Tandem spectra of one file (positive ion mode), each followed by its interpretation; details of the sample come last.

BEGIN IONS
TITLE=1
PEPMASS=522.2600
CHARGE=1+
104.107 12 C5H14NO+
107.086 6 C8H11+
120.966 30
132.872 4
145.998 5 C2H6NNaO3P+
176.993 7 C3H7NaO5P+
184.074 9
195.003 19 C3H9NaO6P+
246.104 5
302.842 5
315.801 5
381.243 6
399.251 8
461.207 32 C23H35NaO6P+
479.217 100 C23H37NaO7P+
480.218 7
513.984 6
522.256 12 C25H42NNaO7P+ (precursor)
END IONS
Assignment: Ion formula C25H42NNaO7P+; adduct and structure open. Class: Glycerophospholipids. RT 343 s.

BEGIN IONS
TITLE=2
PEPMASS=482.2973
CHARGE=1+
70.065 100 C4H8N+
72.081 29 C4H10N+
84.081 9 C5H10N+
86.096 9 C5H12N+
109.023 5
110.071 6 C5H8N3+
129.102 7 C6H13N2O+
169.133 45 C9H17N2O+
186.897 5
197.128 39 C10H17N2O2+
216.046 5
286.175 6 C13H24N3O4+
383.227 26 C18H31N4O5+
393.689 6
437.675 5
END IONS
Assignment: Ion C23H40N5O6+, likely [M+H]+ of C23H39N5O6; structure open. Class: Polypeptides. RT 142 s.
Candidates for C23H39N5O6 [M+H]+, with the chance of each: CC(NC(=O)C(NC(=O)C1CCCN1C(=O)C1CCCN1C(=O)C(N)C(C)C)C(C)C)C(=O)O (in silico), p=0.23 | not listed, p=0.77

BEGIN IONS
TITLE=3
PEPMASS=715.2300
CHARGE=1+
56.050 32 C3H6N+
61.011 12 C2H5S+
70.065 24 C4H8N+
72.081 11 C4H10N+
74.060 31 C3H8NO+
76.022 11 C2H6NS+
84.044 68 C4H6NO+
84.081 48 C5H10N+
86.096 100 C5H12N+
87.055 21 C3H7N2O+
101.071 11 C4H9N2O+
102.055 35 C4H8NO2+
104.053 20 C4H10NS+
120.081 29 C8H10N+
129.102 46 C6H13N2O+
136.075 6 C8H10NO+
146.063 8 C6H12NOS+
187.144 9 C9H19N2O2+
END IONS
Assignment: Formula C26H42N4O17S ([M+H]+), rings plus double bonds: 8. No structure assigned. RT 257 s.

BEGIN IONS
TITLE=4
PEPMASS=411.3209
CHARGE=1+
83.060 9 C4H7N2+
83.085 3
84.044 18 C4H6NO+
101.071 4
129.066 31 C5H9N2O2+
130.050 100 C5H8NO3+
138.915 3
147.076 34 C5H11N2O3+
154.915 2
295.735 2
375.886 2
END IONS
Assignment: Ion C23H43N2O4+, likely [M+H]+ of C23H42N2O4; structure open. RT 413 s.

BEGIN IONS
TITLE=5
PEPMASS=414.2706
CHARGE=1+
56.079 6
70.065 67 C4H8N+
71.069 7
84.081 29 C5H10N+
86.096 8 C5H12N+
97.121 6
124.852 6
129.102 44 C6H13N2O+
130.086 10 C6H12NO2+
136.061 11
143.118 12 C7H15N2O+
147.113 31 C6H15N2O2+
209.128 7 C11H17N2O2+
226.155 26 C11H20N3O2+
244.165 100 C11H22N3O3+
245.169 7
387.918 7
414.269 47 C19H36N5O5+ (precursor)
END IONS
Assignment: Ion C19H36N5O5+, likely [M+H]+ of C19H35N5O5; structure open. Class: Polypeptides. RT 31 s.

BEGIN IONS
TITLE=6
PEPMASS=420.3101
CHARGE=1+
67.986 6
119.049 6 C8H7O+
119.928 6
123.044 9 C7H7O2+
136.076 96 C8H10NO+
155.010 8
165.054 64 C9H9O3+
182.081 100 C9H12NO3+
END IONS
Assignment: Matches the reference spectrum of Tyr-C16:0. Formula C25H41NO4, ion [M+H]+, structure CCCCCCCCCCCCCCCC(=O)NC(Cc1ccc(O)cc1)C(=O)O. Branching and double-bond position are not determined by this spectrum. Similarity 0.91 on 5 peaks. RT 441 s.

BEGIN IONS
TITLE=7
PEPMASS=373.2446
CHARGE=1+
64.965 5
70.065 6 C4H8N+
75.055 8 C2H7N2O+
83.890 4
86.096 65 C5H12N+
109.964 5
131.973 5
132.101 38 C6H14NO2+
143.117 100 C7H15N2O+
157.133 9 C8H17N2O+
171.113 52 C8H15N2O2+
186.892 5
203.139 61 C9H19N2O3+
242.149 18 C11H20N3O3+
243.134 5 C11H19N2O4+
END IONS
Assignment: Ion C17H33N4O5+, likely [M+H]+ of C17H32N4O5; structure open. RT 172 s.

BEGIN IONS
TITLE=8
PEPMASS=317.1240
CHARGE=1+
65.042 2
71.052 2
196.087 3
198.102 9 C12H12N3+
212.081 3
214.097 11 C12H12N3O+
228.113 23 C13H14N3O+
242.091 3
268.095 9
274.119 17 C14H16N3O3+
285.098 14 C14H13N4O3+
299.113 100 C15H15N4O3+
299.146 5
300.116 10
317.125 9 C15H17N4O4+ (precursor)
END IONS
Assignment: Ion C15H17N4O4+, likely [M+H]+ of C15H16N4O4; structure open. Class: Pteridines and derivatives. RT 177 s.

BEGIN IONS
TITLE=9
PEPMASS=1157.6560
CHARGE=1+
67.055 5 C5H7+
70.065 4
79.054 6 C6H7+
81.070 5 C6H9+
84.081 3
86.096 54 C5H12N+
91.054 5 C7H7+
93.070 6 C7H9+
104.107 9 C5H14NO+
105.070 3
119.085 3
131.085 3
146.982 100 C2H5NaO4P+
184.073 3
385.274 7
407.256 13
531.247 17
590.322 16
END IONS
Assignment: Ion formula C60H100N2NaO14P2+; adduct and structure open. Class: Glycerophospholipids. RT 357 s.

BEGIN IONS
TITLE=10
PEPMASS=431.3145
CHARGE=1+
95.086 28 C7H11+
97.065 100 C6H9O+
97.101 13 C7H13+
107.085 10 C8H11+
109.101 13 C8H13+
121.065 10 C8H9O+
121.102 10 C9H13+
133.101 9 C10H13+
154.941 12
172.952 13
177.127 34 C12H17O+
210.968 13
269.190 10 C19H25O+
367.300 10 C26H39O+
377.284 25 C27H37O+
395.293 45 C27H39O2+
413.303 12 C27H41O3+
431.315 13 C27H43O4+ (precursor)
END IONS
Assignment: Ion formula C27H43O4+; adduct and structure open. Class: Steroids and steroid derivatives. RT 374 s.

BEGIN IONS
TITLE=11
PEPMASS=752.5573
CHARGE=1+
57.034 26
59.050 71
67.055 36
79.054 31
81.070 46
91.054 40 C7H7+
93.070 39 C7H9+
95.085 51 C7H11+
105.070 23 C8H9+
107.085 26 C8H11+
119.085 37 C9H11+
121.101 22 C9H13+
133.101 29 C10H13+
164.009 21
203.180 23 C15H23+
294.315 37 C20H40N+
361.273 100 C23H37O3+
392.292 56 C20H43NO4P+
END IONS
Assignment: Level 3: C43H78NO7P | [M+H]+ | PE O-38:5 or isomer. Sum composition; the individual chains are not resolved. Belongs to ether phosphatidylethanolamine. RT 548 s.

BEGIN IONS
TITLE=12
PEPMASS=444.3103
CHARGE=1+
52.983 6
95.085 7 C7H11+
107.146 8
123.044 8 C7H7O2+
136.076 90 C8H10NO+
155.010 11
165.054 70 C9H9O3+
182.081 100 C9H12NO3+
191.968 8
223.866 7
276.693 8
END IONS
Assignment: [M+H]+ of C27H41NO4. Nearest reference: FA 18:2 amide of tyrosine; the fit is partial. The chain is known only by its carbons and double bonds. Class: N-acyl amide. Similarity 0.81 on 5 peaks. RT 427 s.

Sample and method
Species: Mus musculus
MS platform: Q Exactive
Preparation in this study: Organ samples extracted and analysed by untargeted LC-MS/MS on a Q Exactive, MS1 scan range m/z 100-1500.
This injection: material: liver; sex: female
Data set: ABX 3D Mouse Plates 22-28
